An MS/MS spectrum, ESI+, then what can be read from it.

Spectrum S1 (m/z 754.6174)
754.6096 / 100; 574.5549 / 21 "C38H72NO2+"
592.5607 / 11 "C42H72O+•"; 264.2690 / 11 "C18H34N+"
481.4197 / 3; 576.5570 / 3
252.2675 / 2 "C17H34N+"; 509.4472 / 2
695.4684 / 2; 576.5812 / 2
328.3332 / 1; 737.5577 / 1
495.4279 / 1; 537.4820 / 1
523.4717 / 1 "C33H63O4+"; 562.5577 / 1 "C37H72NO2+"
282.2818 / 1; 737.7225 / 1
562.5385 / 1; 562.5900 / 1 "C38H76NO+"
538.5056 / 1; 495.4515 / 1
480.4091 / 1; 469.2910 / 1
259.2417 / 1; 613.5513 / 1
579.5295 / 1; 571.4627 / 1
Call: [M+H]+ of HexCer 18:1;O2/20:1, C44H83NO8 (rule-based lipid annotation). RT 9.7 min.

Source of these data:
Sample origin: Mus musculus
Run details: enos background: +/+; health: control; genotype: db/m; material: sciatic nerve
Dataset: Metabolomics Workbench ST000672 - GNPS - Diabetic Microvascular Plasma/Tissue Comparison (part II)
